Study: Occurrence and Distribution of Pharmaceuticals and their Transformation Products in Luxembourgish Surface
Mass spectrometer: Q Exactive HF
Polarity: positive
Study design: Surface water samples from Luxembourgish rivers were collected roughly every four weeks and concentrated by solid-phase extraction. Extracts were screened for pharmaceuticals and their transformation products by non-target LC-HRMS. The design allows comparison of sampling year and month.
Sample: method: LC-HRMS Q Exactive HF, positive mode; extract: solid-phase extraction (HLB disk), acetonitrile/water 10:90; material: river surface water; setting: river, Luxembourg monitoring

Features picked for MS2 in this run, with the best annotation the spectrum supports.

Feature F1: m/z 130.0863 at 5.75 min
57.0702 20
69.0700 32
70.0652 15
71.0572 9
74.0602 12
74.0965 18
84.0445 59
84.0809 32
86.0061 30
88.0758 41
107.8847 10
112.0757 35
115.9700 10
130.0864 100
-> Composition C6H12NO2+; not identified further.
Peaks:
m/z 130.0864 C6H12NO2+ precursor
m/z 112.0757 C6H10NO+ (H2O lost)
m/z 88.0758 C4H10NO+ (C2H2O lost)
m/z 84.0809 C5H10N+ (CH2O2 lost)
m/z 84.0445 C4H6NO+ (C2H6O lost)
m/z 74.0965 C4H12N+ (C2O2 lost)
m/z 74.0602 C3H8NO+ (C3H4O lost)
m/z 70.0652 C4H8N+ (C2H4O2 lost)
m/z 69.0700 C5H9+ (CH3NO2 lost)
m/z 57.0702 C4H9+ (C2H3NO2 lost)

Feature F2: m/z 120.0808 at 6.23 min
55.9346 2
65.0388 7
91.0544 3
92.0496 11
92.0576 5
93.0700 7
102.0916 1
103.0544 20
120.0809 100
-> Composition C8H10N+; not identified further. Possibly formed in the source.
Peaks:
m/z 120.0809 C8H10N+ precursor
m/z 103.0544 C8H7+ (NH3 lost)
m/z 93.0700 C7H9+ (HCN lost)
m/z 92.0496 C6H6N+ (C2H4 lost)
m/z 91.0544 C7H7+ (CH3N lost)
m/z 65.0388 C5H5+ (C3H5N lost)

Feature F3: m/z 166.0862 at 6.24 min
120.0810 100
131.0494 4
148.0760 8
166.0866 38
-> Composition C9H12NO2+; not identified further.
Peaks:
m/z 166.0866 C9H12NO2+ precursor
m/z 148.0760 C9H10NO+ (H2O lost)
m/z 120.0810 C8H10N+ (CH2O2 lost)

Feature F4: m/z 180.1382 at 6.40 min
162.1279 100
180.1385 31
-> Composition C11H18NO+; not identified further.
Peaks:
m/z 180.1385 C11H18NO+ precursor
m/z 162.1279 C11H16N+ (H2O lost)

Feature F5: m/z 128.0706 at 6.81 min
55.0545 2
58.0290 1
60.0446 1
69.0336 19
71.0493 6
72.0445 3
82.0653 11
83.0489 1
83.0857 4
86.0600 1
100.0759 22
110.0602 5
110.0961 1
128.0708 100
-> Ion C6H10NO2+, likely [M+H]+ of C6H9NO2; structure open.
Peaks:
m/z 128.0708 C6H10NO2+ precursor
m/z 110.0602 C6H8NO+ (H2O lost)
m/z 100.0759 C5H10NO+ (CO lost)
m/z 86.0600 C4H8NO+ (C2H2O lost)
m/z 82.0653 C5H8N+ (CH2O2 lost)
m/z 72.0445 C3H6NO+ (C3H4O lost)
m/z 71.0493 C4H7O+ (C2H3NO lost)
m/z 69.0336 C4H5O+ (C2H5NO lost)
m/z 60.0446 C2H6NO+ (C4H4O lost)
m/z 58.0290 C2H4NO+ (C4H6O lost)
m/z 55.0545 C4H7+ (C2H3NO2 lost)

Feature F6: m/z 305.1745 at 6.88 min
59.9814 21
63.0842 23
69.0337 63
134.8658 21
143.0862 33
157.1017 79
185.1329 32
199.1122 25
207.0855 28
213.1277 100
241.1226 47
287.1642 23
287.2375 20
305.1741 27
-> Composition C18H25O4+; not identified further.
Peaks:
m/z 305.1741 C18H25O4+ precursor
m/z 287.1642 C18H23O3+ (H2O lost)
m/z 241.1226 C16H17O2+ (C2H8O2 lost)
m/z 213.1277 C15H17O+ (C3H8O3 lost)
m/z 199.1122 C14H15O+
m/z 185.1329 C14H17+
m/z 157.1017 C12H13+
m/z 143.0862 C11H11+
m/z 69.0337 C4H5O+

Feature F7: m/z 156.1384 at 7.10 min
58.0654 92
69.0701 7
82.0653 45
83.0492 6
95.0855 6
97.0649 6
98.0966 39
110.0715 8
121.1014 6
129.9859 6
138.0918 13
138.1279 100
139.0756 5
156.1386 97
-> Ion C9H18NO+, likely [M+H]+ of C9H17NO; structure open.
Peaks:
m/z 156.1386 C9H18NO+ precursor
m/z 138.1279 C9H16N+ (H2O lost)
m/z 121.1014 C9H13+ (H2O + NH3 lost)
m/z 98.0966 C6H12N+ (C3H6O lost)
m/z 97.0649 C6H9O+ (C3H9N lost)
m/z 95.0855 C7H11+ (C2H7NO lost)
m/z 83.0492 C5H7O+ (C4H11N lost)
m/z 82.0653 C5H8N+ (C4H10O lost)
m/z 69.0701 C5H9+ (C4H9NO lost)
m/z 58.0654 C3H8N+ (C6H10O lost)
Ranked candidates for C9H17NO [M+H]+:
Triacetonamine, CC1(C)CC(=O)CC(C)(C)N1 20%
other 80%

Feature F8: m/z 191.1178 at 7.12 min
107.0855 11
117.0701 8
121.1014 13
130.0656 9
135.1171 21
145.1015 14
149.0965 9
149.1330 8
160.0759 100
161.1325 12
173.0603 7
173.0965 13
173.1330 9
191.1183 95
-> Ion C11H15N2O+, likely [M+H]+ of C11H14N2O; structure open.
Peaks:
m/z 191.1183 C11H15N2O+ precursor
m/z 160.0759 C10H10NO+ (CH5N lost)
m/z 149.0965 C10H13O+ (CH2N2 lost)
m/z 135.1171 C10H15+ (CN2O lost)
m/z 130.0656 C9H8N+ (C2H7NO lost)
m/z 121.1014 C9H13+ (C2H2N2O lost)
m/z 117.0701 C9H9+ (C2H6N2O lost)
m/z 107.0855 C8H11+ (C3H4N2O lost)
Ranked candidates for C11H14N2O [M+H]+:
N-Methylserotonin, CNCCc1c[nH]c2ccc(O)cc12 21%
alline, CN1CCC2(O)c3ccccc3NC12 5%
other 74%

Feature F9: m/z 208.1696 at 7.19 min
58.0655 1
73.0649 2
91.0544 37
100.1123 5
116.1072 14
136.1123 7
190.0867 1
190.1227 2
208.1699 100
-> Composition C13H22NO+; not identified further. Class: Benzene and substituted derivatives.
Peaks:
m/z 208.1699 C13H22NO+ precursor
m/z 136.1123 C9H14N+ (C4H8O lost)
m/z 116.1072 C6H14NO+ (C7H8 lost)
m/z 100.1123 C6H14N+
m/z 91.0544 C7H7+
m/z 73.0649 C4H9O+
Ranked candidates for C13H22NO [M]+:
C[N+](C)(CCCCO)Cc1ccccc1 (in silico) 14%
CCC(O)C[N+](C)(C)Cc1ccccc1 (in silico) 8%
other 78%

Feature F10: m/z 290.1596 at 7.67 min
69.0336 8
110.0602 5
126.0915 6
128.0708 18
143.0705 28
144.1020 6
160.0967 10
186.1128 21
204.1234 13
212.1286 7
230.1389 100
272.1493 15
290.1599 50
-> Ion C13H24NO6+, likely [M+H]+ of C13H23NO6; structure open.
Peaks:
m/z 290.1599 C13H24NO6+ precursor
m/z 272.1493 C13H22NO5+ (H2O lost)
m/z 230.1389 C11H20NO4+ (C2H4O2 lost)
m/z 212.1286 C11H18NO3+ (C2H6O3 lost)
m/z 204.1234 C9H18NO4+ (C4H6O2 lost)
m/z 186.1128 C9H16NO3+
m/z 160.0967 C7H14NO3+
m/z 144.1020 C7H14NO2+
m/z 143.0705 C7H11O3+
m/z 128.0708 C6H10NO2+
m/z 126.0915 C7H12NO+
m/z 110.0602 C6H8NO+
m/z 69.0336 C4H5O+

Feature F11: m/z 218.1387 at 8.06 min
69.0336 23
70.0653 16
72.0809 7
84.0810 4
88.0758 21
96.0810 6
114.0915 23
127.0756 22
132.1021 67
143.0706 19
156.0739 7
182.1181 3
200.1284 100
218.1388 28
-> Composition C10H20NO4+; not identified further.
Peaks:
m/z 218.1388 C10H20NO4+ precursor
m/z 200.1284 C10H18NO3+ (H2O lost)
m/z 143.0706 C7H11O3+ (C3H9NO lost)
m/z 132.1021 C6H14NO2+ (C4H6O2 lost)
m/z 127.0756 C7H11O2+ (C3H9NO2 lost)
m/z 114.0915 C6H12NO+
m/z 96.0810 C6H10N+
m/z 88.0758 C4H10NO+
m/z 72.0809 C4H10N+
m/z 70.0653 C4H8N+
m/z 69.0336 C4H5O+

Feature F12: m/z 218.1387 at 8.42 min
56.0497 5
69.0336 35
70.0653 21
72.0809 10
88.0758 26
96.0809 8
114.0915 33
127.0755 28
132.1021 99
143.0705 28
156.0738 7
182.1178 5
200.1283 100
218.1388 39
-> Composition C10H20NO4+; not identified further.
Peaks:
m/z 218.1388 C10H20NO4+ precursor
m/z 200.1283 C10H18NO3+ (H2O lost)
m/z 182.1178 C10H16NO2+ (2 H2O lost)
m/z 143.0705 C7H11O3+ (C3H9NO lost)
m/z 132.1021 C6H14NO2+ (C4H6O2 lost)
m/z 127.0755 C7H11O2+ (C3H9NO2 lost)
m/z 114.0915 C6H12NO+
m/z 96.0809 C6H10N+
m/z 88.0758 C4H10NO+
m/z 72.0809 C4H10N+
m/z 70.0653 C4H8N+
m/z 69.0336 C4H5O+
m/z 56.0497 C3H6N+

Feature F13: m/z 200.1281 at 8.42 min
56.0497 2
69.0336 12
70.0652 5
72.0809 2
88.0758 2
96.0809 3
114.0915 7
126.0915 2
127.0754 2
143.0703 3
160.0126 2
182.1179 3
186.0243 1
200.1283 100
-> Composition C10H18NO3+; not identified further.
Peaks:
m/z 200.1283 C10H18NO3+ precursor
m/z 182.1179 C10H16NO2+ (H2O lost)
m/z 143.0703 C7H11O3+ (C3H7N lost)
m/z 127.0754 C7H11O2+ (C3H7NO lost)
m/z 126.0915 C7H12NO+ (C3H6O2 lost)
m/z 114.0915 C6H12NO+ (C4H6O2 lost)
m/z 96.0809 C6H10N+
m/z 88.0758 C4H10NO+
m/z 72.0809 C4H10N+
m/z 70.0652 C4H8N+
m/z 69.0336 C4H5O+
m/z 56.0497 C3H6N+

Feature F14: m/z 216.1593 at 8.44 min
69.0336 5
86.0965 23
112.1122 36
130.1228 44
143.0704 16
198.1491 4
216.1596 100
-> Ion C11H22NO3+, likely [M+H]+ of C11H21NO3; structure open.
Peaks:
m/z 216.1596 C11H22NO3+ precursor
m/z 198.1491 C11H20NO2+ (H2O lost)
m/z 143.0704 C7H11O3+ (C4H11N lost)
m/z 130.1228 C7H16NO+ (C4H6O2 lost)
m/z 112.1122 C7H14N+
m/z 86.0965 C5H12N+
m/z 69.0336 C4H5O+
Ranked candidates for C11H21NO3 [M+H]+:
[3-(butylamino)-2-hydroxypropyl] 2-methylprop-2-enoate, C=C(C)C(=O)OCC(O)CNCCCC 14%
[3-(diethylamino)-2-hydroxypropyl] 2-methylprop-2-enoate, C=C(C)C(=O)OCC(O)CN(CC)CC 4%
other 82%

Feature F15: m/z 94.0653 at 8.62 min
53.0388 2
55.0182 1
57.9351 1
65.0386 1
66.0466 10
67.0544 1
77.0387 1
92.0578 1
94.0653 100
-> Composition C6H8N+; not identified further.
Peaks:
m/z 94.0653 C6H8N+ precursor
m/z 77.0387 C6H5+ (NH3 lost)
m/z 67.0544 C5H7+ (HCN lost)
m/z 65.0386 C5H5+ (CH3N lost)
m/z 53.0388 C4H5+ (C2H3N lost)

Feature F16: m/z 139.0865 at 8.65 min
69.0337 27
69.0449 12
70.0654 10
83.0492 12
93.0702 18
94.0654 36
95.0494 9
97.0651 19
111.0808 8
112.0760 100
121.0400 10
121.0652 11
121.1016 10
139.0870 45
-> Composition C7H11N2O+; not identified further.
Peaks:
m/z 139.0870 C7H11N2O+ precursor
m/z 112.0760 C6H10NO+ (HCN lost)
m/z 97.0651 C6H9O+ (CH2N2 lost)
m/z 95.0494 C6H7O+ (CH4N2 lost)
m/z 94.0654 C6H8N+ (CH3NO lost)
m/z 83.0492 C5H7O+ (C2H4N2 lost)
m/z 70.0654 C4H8N+ (C3H3NO lost)
m/z 69.0449 C3H5N2+ (C4H6O lost)
m/z 69.0337 C4H5O+ (C3H6N2 lost)

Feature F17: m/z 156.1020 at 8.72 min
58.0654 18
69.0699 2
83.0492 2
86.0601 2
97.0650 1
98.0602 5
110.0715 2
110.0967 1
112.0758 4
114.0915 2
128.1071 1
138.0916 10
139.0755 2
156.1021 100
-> Composition C8H14NO2+; not identified further.
Peaks:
m/z 156.1021 C8H14NO2+ precursor
m/z 139.0755 C8H11O2+ (NH3 lost)
m/z 138.0916 C8H12NO+ (H2O lost)
m/z 128.1071 C7H14NO+ (CO lost)
m/z 114.0915 C6H12NO+ (C2H2O lost)
m/z 112.0758 C6H10NO+ (C2H4O lost)
m/z 110.0967 C7H12N+ (CH2O2 lost)
m/z 98.0602 C5H8NO+ (C3H6O lost)
m/z 97.0650 C6H9O+ (C2H5NO lost)
m/z 86.0601 C4H8NO+ (C4H6O lost)
m/z 83.0492 C5H7O+ (C3H7NO lost)
m/z 69.0699 C5H9+ (C3H5NO2 lost)
m/z 58.0654 C3H8N+ (C5H6O2 lost)

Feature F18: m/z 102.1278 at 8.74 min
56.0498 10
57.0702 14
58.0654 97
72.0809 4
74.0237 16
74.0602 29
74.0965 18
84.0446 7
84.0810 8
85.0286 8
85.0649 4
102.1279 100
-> Ion C6H16N+, likely [M+H]+ of C6H15N; structure open.
Peaks:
m/z 102.1279 C6H16N+ precursor
m/z 74.0965 C4H12N+ (C2H4 lost)
m/z 58.0654 C3H8N+ (C3H8 lost)
m/z 57.0702 C4H9+ (C2H7N lost)
Ranked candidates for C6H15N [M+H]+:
Triethylamine, CCN(CC)CC 56%
hexylamine, CCCCCCN 4%
other 40%

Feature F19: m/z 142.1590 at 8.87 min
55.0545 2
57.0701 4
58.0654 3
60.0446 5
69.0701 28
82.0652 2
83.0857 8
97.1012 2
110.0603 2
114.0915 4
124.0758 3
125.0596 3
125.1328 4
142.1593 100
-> Composition C9H20N+; not identified further.
Peaks:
m/z 142.1593 C9H20N+ precursor
m/z 125.1328 C9H17+ (NH3 lost)
m/z 97.1012 C7H13+ (C2H7N lost)
m/z 83.0857 C6H11+ (C3H9N lost)
m/z 69.0701 C5H9+ (C4H11N lost)
m/z 58.0654 C3H8N+ (C6H12 lost)
m/z 57.0701 C4H9+ (C5H11N lost)
m/z 55.0545 C4H7+ (C5H13N lost)

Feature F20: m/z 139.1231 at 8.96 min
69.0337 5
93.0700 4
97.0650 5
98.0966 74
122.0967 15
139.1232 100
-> Composition C8H15N2+; not identified further.
Peaks:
m/z 139.1232 C8H15N2+ precursor
m/z 122.0967 C8H12N+ (NH3 lost)
m/z 98.0966 C6H12N+ (C2H3N lost)
m/z 93.0700 C7H9+ (CH6N2 lost)

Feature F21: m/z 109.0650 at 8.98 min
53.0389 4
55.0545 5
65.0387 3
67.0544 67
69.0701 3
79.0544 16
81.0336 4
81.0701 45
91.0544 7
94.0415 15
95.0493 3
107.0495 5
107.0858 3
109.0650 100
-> Composition C7H9O+; not identified further.
Peaks:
m/z 109.0650 C7H9O+ precursor
m/z 95.0493 C6H7O+ (CH2 lost)
m/z 94.0415 C6H6O+•
m/z 91.0544 C7H7+ (H2O lost)
m/z 81.0701 C6H9+ (CO lost)
m/z 81.0336 C5H5O+ (C2H4 lost)
m/z 79.0544 C6H7+ (CH2O lost)
m/z 67.0544 C5H7+ (C2H2O lost)
m/z 65.0387 C5H5+ (C2H4O lost)
m/z 55.0545 C4H7+ (C3H2O lost)
m/z 53.0389 C4H5+ (C3H4O lost)

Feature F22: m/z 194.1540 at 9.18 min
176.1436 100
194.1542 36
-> Ion C12H20NO+, likely [M+H]+ of C12H19NO; structure open.
Peaks:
m/z 194.1542 C12H20NO+ precursor
m/z 176.1436 C12H18N+ (H2O lost)
Ranked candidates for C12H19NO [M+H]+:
Etafedrine, CCN(C)C(C)C(O)c1ccccc1 29%
2-(methylamino)-1-(4-propan-2-ylphenyl)ethanol, CNCC(O)c1ccc(C(C)C)cc1 6%
2-(butylamino)-1-phenylethanol, CCCCNCC(O)c1ccccc1 3%
other 62%

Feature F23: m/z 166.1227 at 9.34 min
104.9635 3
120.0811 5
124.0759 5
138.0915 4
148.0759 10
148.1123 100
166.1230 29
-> Composition C10H16NO+; not identified further.
Peaks:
m/z 166.1230 C10H16NO+ precursor
m/z 148.1123 C10H14N+ (H2O lost)
m/z 138.0915 C8H12NO+ (C2H4 lost)
m/z 124.0759 C7H10NO+ (C3H6 lost)
m/z 120.0811 C8H10N+ (C2H6O lost)

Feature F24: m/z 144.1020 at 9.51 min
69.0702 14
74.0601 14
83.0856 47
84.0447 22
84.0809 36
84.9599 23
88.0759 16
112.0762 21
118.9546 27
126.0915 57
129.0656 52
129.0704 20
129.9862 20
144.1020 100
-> Composition C7H14NO2+; not identified further.
Peaks:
m/z 144.1020 C7H14NO2+ precursor
m/z 126.0915 C7H12NO+ (H2O lost)
m/z 112.0762 C6H10NO+ (CH4O lost)
m/z 88.0759 C4H10NO+ (C3H4O lost)
m/z 84.0809 C5H10N+ (C2H4O2 lost)
m/z 84.0447 C4H6NO+ (C3H8O lost)
m/z 83.0856 C6H11+ (CH3NO2 lost)
m/z 74.0601 C3H8NO+ (C4H6O lost)
m/z 69.0702 C5H9+ (C2H5NO2 lost)

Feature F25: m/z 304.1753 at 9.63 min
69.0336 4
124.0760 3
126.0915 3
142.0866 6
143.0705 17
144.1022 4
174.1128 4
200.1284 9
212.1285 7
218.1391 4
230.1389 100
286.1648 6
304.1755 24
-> Ion C14H26NO6+, likely [M+H]+ of C14H25NO6; structure open.
Peaks:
m/z 304.1755 C14H26NO6+ precursor
m/z 286.1648 C14H24NO5+ (H2O lost)
m/z 230.1389 C11H20NO4+ (C3H6O2 lost)
m/z 218.1391 C10H20NO4+ (C4H6O2 lost)
m/z 212.1285 C11H18NO3+ (C3H8O3 lost)
m/z 200.1284 C10H18NO3+
m/z 143.0705 C7H11O3+
m/z 142.0866 C7H12NO2+

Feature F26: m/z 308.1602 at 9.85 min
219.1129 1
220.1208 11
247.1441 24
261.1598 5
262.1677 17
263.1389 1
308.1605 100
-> Ion C15H22N3O4+; neutral C15H21N3O4, RDBE 7; structure open.
Peaks:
m/z 308.1605 C15H22N3O4+ precursor
m/z 247.1441 C14H19N2O2+ (CH3NO2 lost)
m/z 220.1208 C12H16N2O2+•
m/z 219.1129 C12H15N2O2+ (C3H7NO2 lost)

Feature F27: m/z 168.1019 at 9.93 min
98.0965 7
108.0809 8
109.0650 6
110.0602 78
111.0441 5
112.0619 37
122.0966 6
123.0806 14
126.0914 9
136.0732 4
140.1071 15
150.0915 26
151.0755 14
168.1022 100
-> Composition C9H14NO2+; not identified further.
Peaks:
m/z 168.1022 C9H14NO2+ precursor
m/z 151.0755 C9H11O2+ (NH3 lost)
m/z 150.0915 C9H12NO+ (H2O lost)
m/z 140.1071 C8H14NO+ (CO lost)
m/z 126.0914 C7H12NO+ (C2H2O lost)
m/z 123.0806 C8H11O+ (CH3NO lost)
m/z 122.0966 C8H12N+ (CH2O2 lost)
m/z 111.0441 C6H7O2+ (C3H7N lost)
m/z 110.0602 C6H8NO+ (C3H6O lost)
m/z 109.0650 C7H9O+ (C2H5NO lost)
m/z 108.0809 C7H10N+ (C2H4O2 lost)
m/z 98.0965 C6H12N+ (C3H2O2 lost)

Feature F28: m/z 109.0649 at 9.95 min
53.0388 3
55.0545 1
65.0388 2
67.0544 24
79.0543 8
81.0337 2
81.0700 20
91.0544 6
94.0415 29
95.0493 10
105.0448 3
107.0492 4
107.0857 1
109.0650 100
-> Composition C7H9O+; not identified further.
Peaks:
m/z 109.0650 C7H9O+ precursor
m/z 95.0493 C6H7O+ (CH2 lost)
m/z 94.0415 C6H6O+•
m/z 91.0544 C7H7+ (H2O lost)
m/z 81.0700 C6H9+ (CO lost)
m/z 81.0337 C5H5O+ (C2H4 lost)
m/z 79.0543 C6H7+ (CH2O lost)
m/z 67.0544 C5H7+ (C2H2O lost)
m/z 65.0388 C5H5+ (C2H4O lost)
m/z 55.0545 C4H7+ (C3H2O lost)
m/z 53.0388 C4H5+ (C3H4O lost)

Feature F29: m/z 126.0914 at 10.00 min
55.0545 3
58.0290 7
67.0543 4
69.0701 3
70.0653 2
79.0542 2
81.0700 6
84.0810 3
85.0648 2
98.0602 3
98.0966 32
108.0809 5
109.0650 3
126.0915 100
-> Composition C7H12NO+; not identified further.
Peaks:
m/z 126.0915 C7H12NO+ precursor
m/z 109.0650 C7H9O+ (NH3 lost)
m/z 108.0809 C7H10N+ (H2O lost)
m/z 98.0966 C6H12N+ (CO lost)
m/z 98.0602 C5H8NO+ (C2H4 lost)
m/z 85.0648 C5H9O+ (C2H3N lost)
m/z 84.0810 C5H10N+ (C2H2O lost)
m/z 81.0700 C6H9+ (CH3NO lost)
m/z 79.0542 C6H7+ (CH5NO lost)
m/z 70.0653 C4H8N+ (C3H4O lost)
m/z 69.0701 C5H9+ (C2H3NO lost)
m/z 67.0543 C5H7+ (C2H5NO lost)
m/z 58.0290 C2H4NO+ (C5H8 lost)
m/z 55.0545 C4H7+ (C3H5NO lost)

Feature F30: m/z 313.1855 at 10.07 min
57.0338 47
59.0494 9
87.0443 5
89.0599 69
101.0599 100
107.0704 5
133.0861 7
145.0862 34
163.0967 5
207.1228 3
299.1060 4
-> Ion C13H29O8+, likely [M+H]+ of C13H28O8; structure open.
Peaks:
m/z 163.0967 C7H15O4+
m/z 145.0862 C7H13O3+
m/z 133.0861 C6H13O3+
m/z 107.0704 C4H11O3+
m/z 101.0599 C5H9O2+
m/z 89.0599 C4H9O2+
m/z 87.0443 C4H7O2+
m/z 59.0494 C3H7O+
m/z 57.0338 C3H5O+
Ranked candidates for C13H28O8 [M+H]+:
OCCOCCOCCOCC(O)COCCOCCO (in silico) 13%
OCCOCCOCCOCC(CO)OCCOCCO 8%
OCCOCCOCC(COCCO)OCCOCCO 4%
pentaerythritol ethoxylate (3/4 EO/OH), OCCOCC(COCCO)(COCCO)COCCO 3%
other 72%

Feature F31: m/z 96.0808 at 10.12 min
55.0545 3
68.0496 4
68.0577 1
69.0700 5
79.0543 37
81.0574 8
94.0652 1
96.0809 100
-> Composition C6H10N+; not identified further.
Peaks:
m/z 96.0809 C6H10N+ precursor
m/z 79.0543 C6H7+ (NH3 lost)
m/z 69.0700 C5H9+ (HCN lost)
m/z 68.0496 C4H6N+ (C2H4 lost)
m/z 55.0545 C4H7+ (C2H3N lost)

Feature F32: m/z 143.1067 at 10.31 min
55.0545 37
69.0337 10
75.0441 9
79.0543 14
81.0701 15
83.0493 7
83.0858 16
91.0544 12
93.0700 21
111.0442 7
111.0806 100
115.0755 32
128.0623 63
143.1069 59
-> Composition C8H15O2+; not identified further.
Peaks:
m/z 143.1069 C8H15O2+ precursor
m/z 115.0755 C6H11O2+ (C2H4 lost)
m/z 111.0806 C7H11O+ (CH4O lost)
m/z 93.0700 C7H9+ (CH6O2 lost)
m/z 91.0544 C7H7+ (CH8O2 lost)
m/z 83.0858 C6H11+ (C2H4O2 lost)
m/z 83.0493 C5H7O+ (C3H8O lost)
m/z 81.0701 C6H9+ (C2H6O2 lost)
m/z 79.0543 C6H7+ (C2H8O2 lost)
m/z 75.0441 C3H7O2+ (C5H8 lost)
m/z 69.0337 C4H5O+ (C4H10O lost)
m/z 55.0545 C4H7+ (C4H8O2 lost)

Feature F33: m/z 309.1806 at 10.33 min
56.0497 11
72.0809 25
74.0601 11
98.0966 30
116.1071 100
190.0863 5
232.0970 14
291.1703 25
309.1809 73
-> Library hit: Diacetolol; C16H24N2O4; [M+H]+; CC(=O)Nc1ccc(OCC(O)CNC(C)C)c(C(C)=O)c1. No standard was run, so an isomer is possible.
Peaks:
m/z 309.1809 C16H25N2O4+ precursor
m/z 291.1703 C16H23N2O3+ (H2O lost)
m/z 232.0970 C13H14NO3+ (C3H11NO lost)
m/z 190.0863 C11H12NO2+
m/z 116.1071 C6H14NO+ from *CC(O)CNC(C)C
m/z 98.0966 C6H12N+
m/z 74.0601 C3H8NO+
m/z 72.0809 C4H10N+ from *CNC(C)C
m/z 56.0497 C3H6N+
